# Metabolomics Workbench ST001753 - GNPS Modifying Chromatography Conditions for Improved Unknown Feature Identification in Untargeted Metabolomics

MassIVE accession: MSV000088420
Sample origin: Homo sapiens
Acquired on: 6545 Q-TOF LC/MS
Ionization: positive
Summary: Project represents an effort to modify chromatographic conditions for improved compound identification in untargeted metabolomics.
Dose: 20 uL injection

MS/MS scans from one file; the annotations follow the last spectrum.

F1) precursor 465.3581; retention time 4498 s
57.0701  6 = C4H9+ | 71.0860  15 = C5H11+ | 83.0859  6 = C6H11+ | 85.0639  11 = C5H9O+ | 95.0844  9 = C7H11+ | 99.0796  23 = C6H11O+ | 133.1016  6 = C10H13+ | 135.1158  7 = C10H15+ | 141.1288  7 | 151.1126  6 | 153.1269  6 = C10H17O+ | 171.1167  6 = C13H15+ | 173.1317  5 = C13H17+ | 221.1524  6 = C14H21O2+ | 259.2031  5 | 259.2417  6 = C19H31+ | 271.2066  6 | 277.2175  5 | 289.2128  6 | 295.2396  8 | 297.2221  9 | 301.2185  6 | 303.2313  11 = C20H31O2+ | 313.2513  8 | 315.2321  33 | 331.2665  13 | 333.2361  6 | 383.3307  6 = C27H43O+ | 393.3129  8 | 401.3407  15 = C27H45O2+ | 411.3273  46 | 412.3232  6 | 429.3360  100 = C28H45O3+ | 430.3382  9 | 447.3457  36 = C28H47O4+ | 465.3523  20 = C28H49O5+ precursor
F2) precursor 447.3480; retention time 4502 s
55.0544  8 = C4H7+ | 57.0700  6 = C4H9+ | 71.0856  6 = C5H11+ | 81.0698  13 = C6H9+ | 83.0851  11 = C6H11+ | 85.0658  9 | 93.0698  8 = C7H9+ | 95.0853  17 = C7H11+ | 99.0803  19 = C6H11O+ | 107.0853  9 = C8H11+ | 109.1009  8 = C8H13+ | 119.0854  8 = C9H11+ | 141.1278  5 = C9H17O+ | 175.1470  6 = C13H19+ | 199.1492  8 | 203.1432  6 = C14H19O+ | 205.1943  6 = C15H25+ | 259.2408  10 = C19H31+ | 263.1980  6 | 277.2155  6 = C18H29O2+ | 291.2343  6 | 299.2361  6 = C21H31O+ | 313.2167  6 | 315.2310  18 = C21H31O2+ | 317.2473  9 = C21H33O2+ | 331.2617  10 = C22H35O2+ | 385.3114  6 | 387.3245  41 = C26H43O2+ | 393.3149  6 = C28H41O+ | 401.3418  44 = C27H45O2+ | 402.3434  6 | 411.3255  65 = C28H43O2+ | 412.3267  6 | 429.3362  100 = C28H45O3+ | 430.3399  9 | 447.3444  35 = C28H47O4+ precursor
F3) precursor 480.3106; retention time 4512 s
44.0502  100 = C2H6N+ | 62.0603  20 = C2H8NO+ | 86.0965  5 = C5H12N+ | 97.1012  2 | 104.1070  21 = C5H14NO+ | 109.1009  3 | 124.9998  4 | 155.0109  4 | 181.0255  3 | 184.0727  5 = C5H15NO4P+ | 216.0623  3 | 240.0989  5 = C8H19NO5P+ | 265.2527  4 | 308.2941  7 = C20H38NO+ | 339.2895  74 = C21H39O3+ | 340.2921  6 | 427.3213  2
F4) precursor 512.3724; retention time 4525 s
86.0960  4 | 104.1068  84 = C5H14NO+ | 105.1104  2 | 181.0256  3 | 184.0729  7 = C5H15NO4P+ | 240.0993  3 | 258.1096  100 = C8H21NO6P+ | 259.1130  2 | 480.3435  59 = C24H51NO6P+ | 481.3477  6
F5) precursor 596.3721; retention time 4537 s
60.0821  3 | 86.0960  10 = C5H12N+ | 104.1070  93 = C5H14NO+ | 124.9995  3 | 131.0861  2 | 181.0275  2 | 184.0732  97 = C5H15NO4P+ | 578.3588  9 = C32H53NO6P+ | 579.3655  2 | 596.3690  100 = C32H55NO7P+ precursor
F6) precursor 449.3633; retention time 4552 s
57.0697  12 = C4H9+ | 69.0701  23 = C5H9+ | 71.0859  15 = C5H11+ | 81.0698  10 = C6H9+ | 83.0859  13 = C6H11+ | 95.0852  13 = C7H11+ | 105.0692  11 = C8H9+ | 109.1007  12 = C8H13+ | 119.0837  11 | 133.1003  10 = C10H13+ | 149.1310  11 | 161.1322  14 = C12H17+ | 175.1472  18 = C13H19+ | 177.1266  8 = C12H17O+ | 189.1618  11 | 273.2540  11 | 277.2129  9 | 287.2701  9 | 291.2314  14 = C19H31O2+ | 315.2670  9 = C22H35O+ | 317.2455  12 | 319.2602  11 | 333.2788  13 = C22H37O2+ | 353.3218  15 | 367.3317  8 | 369.2968  89 | 370.2998  10 | 371.3300  11 = C26H43O+ | 385.3448  8 = C27H45O+ | 389.3405  80 = C26H45O2+ | 395.3294  25 = C28H43O+ | 403.3562  50 = C27H47O2+ | 413.3402  100 = C28H45O2+ | 431.3506  82 = C28H47O3+ | 432.3568  12 | 449.3571  38 = C28H49O4+ precursor
F7) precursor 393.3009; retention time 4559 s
55.0544  11 = C4H7+ | 57.0700  9 = C4H9+ | 69.0698  11 = C5H9+ | 81.0700  20 = C6H9+ | 83.0855  9 = C6H11+ | 93.0696  9 = C7H9+ | 95.0850  26 = C7H11+ | 97.0648  9 = C6H9O+ | 97.1006  11 = C7H13+ | 109.1006  24 = C8H13+ | 133.1007  14 = C10H13+ | 149.1315  12 = C11H17+ | 161.1319  10 = C12H17+ | 173.1322  9 = C13H17+ | 175.1481  18 = C13H19+ | 207.1368  10 = C13H19O2+ | 217.1946  10 = C16H25+ | 221.1528  13 = C14H21O2+ | 231.1733  9 = C16H23O+ | 231.2104  42 = C17H27+ | 245.2262  14 = C18H29+ | 259.2044  13 = C18H27O+ | 273.2204  12 = C19H29O+ | 277.2145  19 | 287.2715  14 | 291.2310  21 = C19H31O2+ | 297.2576  29 = C22H33+ | 311.2717  11 = C23H35+ | 315.2680  47 = C22H35O+ | 329.2829  12 = C23H37O+ | 333.2786  100 = C22H37O2+ | 334.2812  9 | 339.2672  18 = C24H35O+ | 347.2944  42 = C23H39O2+ | 357.2784  78 = C24H37O2+ | 375.2885  32 = C24H39O3+
F8) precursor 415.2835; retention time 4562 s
57.0699  1 | 67.0537  2 = C5H7+ | 69.0698  3 = C5H9+ | 71.0502  4 | 81.0695  9 = C6H9+ | 83.0850  7 = C6H11+ | 85.0652  2 = C5H9O+ | 91.0543  2 = C7H7+ | 93.0695  2 = C7H9+ | 95.0854  3 = C7H11+ | 97.0638  3 = C6H9O+ | 97.1009  6 = C7H13+ | 107.0850  5 = C8H11+ | 109.1012  4 = C8H13+ | 111.0812  3 = C7H11O+ | 119.0853  17 = C9H11+ | 121.1022  1 | 123.1169  3 = C9H15+ | 135.0786  2 = C7H12NaO+ | 135.1161  2 = C10H15+ | 139.1451  2 | 143.1063  3 = C8H15O2+ | 153.1271  2 = C10H17O+ | 163.1478  38 = C12H19+ | 164.1518  2 | 181.1587  41 = C12H21O+ | 192.1129  2 | 199.1685  20 = C12H23O2+ | 210.1570  1 | 245.1465  2 | 246.1576  3 | 295.1921  2 | 299.2331  2 | 360.7047  2 | 371.2804  5 | 415.2813  100 = C24H40NaO4+ precursor
F9) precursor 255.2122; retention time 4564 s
41.0392  9 = C3H5+ | 43.0544  16 = C3H7+ | 55.0543  44 = C4H7+ | 57.0698  18 = C4H9+ | 69.0701  84 = C5H9+ | 81.0700  33 = C6H9+ | 83.0856  28 = C6H11+ | 93.0690  16 = C7H9+ | 95.0854  22 = C7H11+ | 105.0700  22 = C8H9+ | 107.0853  48 = C8H11+ | 109.1013  13 = C8H13+ | 111.1169  10 = C8H15+ | 119.0848  27 = C9H11+ | 121.0995  22 | 123.1157  20 = C9H15+ | 131.0853  19 = C10H11+ | 133.1012  16 = C10H13+ | 143.0852  27 = C11H11+ | 145.1010  25 = C11H13+ | 147.1172  19 = C11H15+ | 156.0938  19 = C12H12+• | 157.1013  64 = C12H13+ | 158.1079  9 | 159.1158  24 = C12H15+ | 161.1317  27 = C12H17+ | 170.1095  11 = C13H14+• | 171.1168  70 = C13H15+ | 173.1318  43 = C13H17+ | 175.1480  27 = C13H19+ | 185.1325  100 = C14H17+ | 186.1388  9 | 187.1471  11 = C14H19+ | 199.1478  72 = C15H19+ | 213.1619  17 | 255.2103  53 = C19H27+ precursor
F10) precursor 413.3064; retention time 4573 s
81.0699  5 | 95.0855  6 = C7H11+ | 97.0646  3 = C6H9O+ | 97.1009  3 | 107.0853  3 = C8H11+ | 109.1006  4 | 121.1001  4 = C9H13+ | 123.1160  2 | 133.1009  2 = C10H13+ | 135.1165  9 = C10H15+ | 147.0803  3 = C10H11O+ | 149.0962  2 = C10H13O+ | 149.1318  4 = C11H17+ | 161.0957  7 = C11H13O+ | 161.1308  2 | 163.1112  4 = C11H15O+ | 163.1480  2 = C12H19+ | 171.1178  2 | 173.0952  6 = C12H13O+ | 175.1113  5 = C12H15O+ | 177.1268  2 = C12H17O+ | 181.1221  1 | 195.1374  3 = C12H19O2+ | 201.1276  2 | 215.1409  2 | 241.1939  2 = C18H25+ | 259.2046  3 = C18H27O+ | 269.1882  3 | 277.2157  40 = C18H29O2+ | 278.2178  2 | 297.2205  2 | 355.2615  2 = C24H35O2+ | 367.2987  17 | 377.2815  2 | 395.2933  16 = C27H39O2+ | 413.3046  100 = C27H41O3+ precursor
F11) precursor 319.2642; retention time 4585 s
43.0545  20 = C3H7+ | 55.0180  18 = C3H3O+ | 55.0552  30 | 57.0701  18 = C4H9+ | 67.0539  39 = C5H7+ | 69.0702  40 = C5H9+ | 79.0541  30 = C6H7+ | 91.0532  23 = C7H7+ | 93.0687  63 | 95.0846  14 = C7H11+ | 105.0700  54 = C8H9+ | 107.0845  31 = C8H11+ | 119.0855  66 = C9H11+ | 121.0999  28 | 131.0856  18 = C10H11+ | 133.1008  100 = C10H13+ | 143.0858  12 = C11H11+ | 145.1021  15 | 147.0799  15 = C10H11O+ | 147.1158  61 = C11H15+ | 149.0965  14 = C10H13O+ | 149.1318  15 = C11H17+ | 157.1016  18 = C12H13+ | 161.0951  32 = C11H13O+ | 161.1319  32 = C12H17+ | 164.8721  12 | 171.1163  32 = C13H15+ | 175.1115  15 = C12H15O+ | 175.1482  14 = C13H19+ | 189.1264  24 = C13H17O+ | 203.1766  13 | 245.2252  65 = C18H29+ | 259.2060  12 = C18H27O+ | 269.2243  24 | 287.2361  34 = C20H31O+ | 319.2596  18 = C21H35O2+ precursor
F12) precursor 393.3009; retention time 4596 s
57.0707  9 = C4H9+ | 69.0701  13 = C5H9+ | 71.0856  17 = C5H11+ | 83.0860  10 = C6H11+ | 95.0857  13 = C7H11+ | 109.1009  13 = C8H13+ | 133.0999  15 | 135.1163  10 = C10H15+ | 147.1166  12 = C11H15+ | 149.1327  15 = C11H17+ | 161.1320  24 = C12H17+ | 163.1480  11 = C12H19+ | 175.1483  30 = C13H19+ | 215.1790  9 = C16H23+ | 217.1943  18 = C16H25+ | 227.1783  13 | 229.1958  9 | 231.1756  12 | 231.2092  37 | 241.1941  13 | 245.1896  10 = C17H25O+ | 245.2248  13 | 259.2043  10 | 263.2001  11 = C17H27O2+ | 277.2141  26 | 287.2736  16 = C21H35+ | 291.2310  34 = C19H31O2+ | 297.2567  24 = C22H33+ | 315.2669  55 = C22H35O+ | 329.2854  25 | 331.2620  17 = C22H35O2+ | 333.2783  100 = C22H37O2+ | 339.2667  18 = C24H35O+ | 347.2943  72 = C23H39O2+ | 357.2781  88 = C24H37O2+ | 375.2890  69 = C24H39O3+
F13) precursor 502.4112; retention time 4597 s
57.0700  10 = C4H9+ | 69.0703  6 = C5H9+ | 71.0849  4 = C5H11+ | 81.0698  9 = C6H9+ | 83.0858  14 = C6H11+ | 85.1005  3 | 95.0847  9 = C7H11+ | 97.1005  17 = C7H13+ | 104.1067  3 | 105.0706  3 | 109.1005  11 = C8H13+ | 111.1163  9 = C8H15+ | 123.1157  9 = C9H15+ | 125.1324  3 | 137.0966  3 | 139.1466  4 | 149.1312  4 | 151.1115  7 = C10H15O+ | 155.1058  5 = C9H15O2+ | 155.1429  8 = C10H19O+ | 161.1317  9 = C12H17+ | 163.1468  4 | 171.1368  3 | 175.1469  4 | 179.1422  5 = C12H19O+ | 179.1795  4 | 181.1586  4 = C12H21O+ | 189.1625  4 | 225.1809  3 | 235.2422  3 | 245.2261  24 = C18H29+ | 253.2529  4 | 263.2358  28 = C18H31O+ | 279.2301  8 | 281.2475  100 = C18H33O2+ | 282.2522  5
F14) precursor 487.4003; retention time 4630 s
57.0700  29 = C4H9+ | 67.0536  12 = C5H7+ | 69.0699  38 = C5H9+ | 71.0486  9 = C4H7O+ | 71.0852  30 = C5H11+ | 81.0701  21 = C6H9+ | 83.0854  42 = C6H11+ | 95.0851  26 = C7H11+ | 97.1009  56 = C7H13+ | 107.0853  13 = C8H11+ | 109.1008  25 = C8H13+ | 111.1161  26 = C8H15+ | 121.1003  8 = C9H13+ | 123.1159  19 = C9H15+ | 125.1328  8 = C9H17+ | 133.1003  19 = C10H13+ | 135.1164  33 = C10H15+ | 141.1270  25 = C9H17O+ | 147.1154  10 | 149.1323  8 = C11H17+ | 151.1115  23 = C10H15O+ | 151.1478  10 = C11H19+ | 153.1275  74 = C10H17O+ | 155.1054  13 | 155.1429  22 = C10H19O+ | 161.1321  16 = C12H17+ | 165.1260  16 | 171.1375  41 = C10H19O2+ | 175.1476  17 = C13H19+ | 179.1420  14 = C12H19O+ | 179.1785  11 = C13H23+ | 193.1584  15 = C13H21O+ | 245.2255  71 = C18H29+ | 253.2510  23 | 263.2364  54 = C18H31O+ | 281.2468  100 = C18H33O2+
F15) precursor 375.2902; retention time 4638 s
43.0539  21 = C3H7+ | 62.0045  13 | 67.0542  30 = C5H7+ | 79.0540  12 = C6H7+ | 81.0695  16 = C6H9+ | 83.0853  24 = C6H11+ | 93.0692  20 = C7H9+ | 95.0853  32 = C7H11+ | 105.0704  14 = C8H9+ | 111.1162  21 = C8H15+ | 121.1015  14 = C9H13+ | 123.0790  14 | 123.1162  21 = C9H15+ | 135.1169  35 = C10H15+ | 161.1322  33 = C12H17+ | 171.1131  20 | 175.1472  16 = C13H19+ | 187.1483  19 = C14H19+ | 189.1629  13 = C14H21+ | 231.2065  27 | 241.1968  18 | 249.1805  18 | 255.2119  19 | 259.2053  13 = C18H27O+ | 275.1940  15 | 283.2040  22 | 291.2337  24 | 297.2555  29 | 313.2525  19 = C22H33O+ | 315.2694  27 | 329.2852  14 | 331.2599  14 | 333.2818  17 | 339.2655  21 | 357.2784  100 = C24H37O2+ | 375.2855  31 = C24H39O3+ precursor
F16) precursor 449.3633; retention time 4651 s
57.0700  14 = C4H9+ | 67.0538  10 = C5H7+ | 69.0697  13 = C5H9+ | 71.0855  18 = C5H11+ | 81.0697  17 = C6H9+ | 93.0691  8 = C7H9+ | 97.1014  8 = C7H13+ | 123.1168  13 = C9H15+ | 135.1163  16 = C10H15+ | 137.1309  8 | 151.1494  8 | 161.1327  9 = C12H17+ | 169.0836  8 | 175.1478  19 = C13H19+ | 189.1633  8 = C14H21+ | 205.1576  8 = C14H21O+ | 220.0544  10 | 247.2046  9 = C17H27O+ | 263.1998  13 = C17H27O2+ | 265.2157  10 = C17H29O2+ | 273.2560  11 | 277.2176  9 | 291.2328  15 | 301.2503  8 | 303.2304  8 = C20H31O2+ | 330.1635  22 | 376.1695  9 | 385.3453  12 = C27H45O+ | 389.3402  72 = C26H45O2+ | 395.3296  13 = C28H43O+ | 403.3543  41 | 413.3409  84 = C28H45O2+ | 414.3445  11 | 431.3512  100 = C28H47O3+ | 432.3549  13 | 449.3601  9 = C28H49O4+ precursor
F17) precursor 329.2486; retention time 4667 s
67.0544  24 = C5H7+ | 69.0696  11 = C5H9+ | 79.0543  11 = C6H7+ | 81.0699  39 = C6H9+ | 91.0541  25 = C7H7+ | 93.0697  37 = C7H9+ | 95.0855  25 = C7H11+ | 105.0701  20 = C8H9+ | 107.0854  27 = C8H11+ | 109.1011  26 = C8H13+ | 117.0694  15 = C9H9+ | 119.0853  26 = C9H11+ | 121.1007  34 = C9H13+ | 123.1170  13 = C9H15+ | 131.0855  24 = C10H11+ | 133.1007  33 = C10H13+ | 135.0806  13 = C9H11O+ | 135.1170  23 = C10H15+ | 145.1010  25 = C11H13+ | 147.1169  25 = C11H15+ | 149.1318  19 = C11H17+ | 159.1166  21 = C12H15+ | 161.1319  26 = C12H17+ | 163.1474  20 = C12H19+ | 171.1169  9 = C13H15+ | 173.1327  23 = C13H17+ | 175.1478  24 = C13H19+ | 187.1477  14 = C14H19+ | 189.1634  10 = C14H21+ | 201.1631  20 = C15H21+ | 207.1378  12 = C13H19O2+ | 215.1794  23 = C16H23+ | 245.1538  10 = C16H21O2+ | 269.2261  13 = C20H29+ | 311.2368  15 = C22H31O+ | 329.2470  100 = C22H33O2+ precursor
F18) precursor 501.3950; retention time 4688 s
67.0541  5 = C5H7+ | 81.0699  13 = C6H9+ | 95.0854  52 = C7H11+ | 97.1004  4 = C7H13+ | 104.1062  4 | 105.0705  6 = C8H9+ | 109.1008  21 = C8H13+ | 111.1162  5 = C8H15+ | 121.1011  10 = C9H13+ | 135.1157  4 = C10H15+ | 149.1341  4 | 161.1330  6 = C12H17+ | 191.1800  11 = C14H23+ | 193.1953  4 = C14H25+ | 231.2113  11 = C17H27+ | 245.2245  4 | 249.1846  7 = C16H25O2+ | 259.1665  5 | 263.2007  4 = C17H27O2+ | 277.1810  5 | 277.2102  5 | 355.2629  8 = C24H35O2+ | 357.2774  6 = C24H37O2+ | 371.2929  6 = C25H39O2+ | 377.2698  6 | 389.2652  4 | 391.2868  6 | 393.2998  5 = C24H41O4+ | 405.2974  10 | 407.3177  6 | 431.3118  7 | 447.3628  5 = C32H47O+ | 465.3719  28 = C32H49O2+ | 483.3826  27 = C32H51O3+ | 484.3862  4 | 501.3926  100 = C32H53O4+ precursor

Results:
F1 (465.3581): Ion formula C28H49O5+; adduct and structure open.
F2 (447.3480): Ion formula C28H47O4+; adduct and structure open. Possibly an in-source product of F1.
F3 (480.3106): Ion formula C23H47NO7P+; adduct and structure open. Likely class: Glycerophospholipids.
F4 (512.3724): Likely formula C25H54NO7P ([M+H]+, ion C25H55NO7P+). Likely class: Glycerophospholipids.
Candidates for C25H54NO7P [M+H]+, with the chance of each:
- 1-O-(2-methoxyhexadecyl)-glycerol-3-phosphocholine, CCCCCCCCCCCCCCC(COCC(O)COP(=O)([O-])OCC[N+](C)(C)C)OC (0.23)
- CCCCCCCCCCCCCCCC(OC)OCC(O)COP(=O)([O-])OCC[N+](C)(C)C (in silico) (0.13)
- other (0.64)
F5 (596.3721): Fragments are those of a lysophosphatidylcholine. Mass fits LPC 24:6, C32H54NO7P, as [M+H]+.
F6 (449.3633): Ion formula C28H49O4+; adduct and structure open.
F7 (393.3009): Ion formula C24H41O4+; adduct and structure open.
F8 (415.2835): Ion formula C24H40NaO4+; adduct and structure open. This ion alone may not settle the call.
F9 (255.2122): Ion formula C19H27+; adduct and structure open.
F10 (413.3064): Level 3: related to the [M+H]+ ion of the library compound, CC(CCC(=O)O)C1CCC2C3=CC=C4CC(=O)CCC4(C)C3CCC21C, with +C3H6 (+42.0470 Da). 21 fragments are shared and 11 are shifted. So [M+H]+ of C27H40O3. The scaffold is a hypothesis.
F11 (319.2642): Ion formula C21H35O2+; adduct and structure open.
F12 (393.3009): Ion formula C24H41O4+; adduct and structure open.
F13 (502.4112): Likely formula C28H52O6 ([M+NH4]+, ion C28H56NO6+).
F14 (487.4003): Likely formula C28H54O6 ([M+H]+, ion C28H55O6+). Likely class: Fatty Acyls.
Candidates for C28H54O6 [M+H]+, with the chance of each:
- CCCCCCCCC(O)C(CCCCCCCC(=O)O)OC(=O)CC(C)CCCC(C)(C)O (0.14)
- CCCCCCCCC(OC(=O)CC(C)CCCC(C)(C)O)C(O)CCCCCCCC(=O)O (0.08)
- other (0.78)
F15 (375.2902): Ion formula C24H39O3+; adduct and structure open.
F16 (449.3633): Ion formula C28H49O4+; adduct and structure open.
F17 (329.2486): Ion formula C22H33O2+; adduct and structure open. Likely class: Fatty Acyls.
F18 (501.3950): Ion formula C32H53O4+; adduct and structure open.
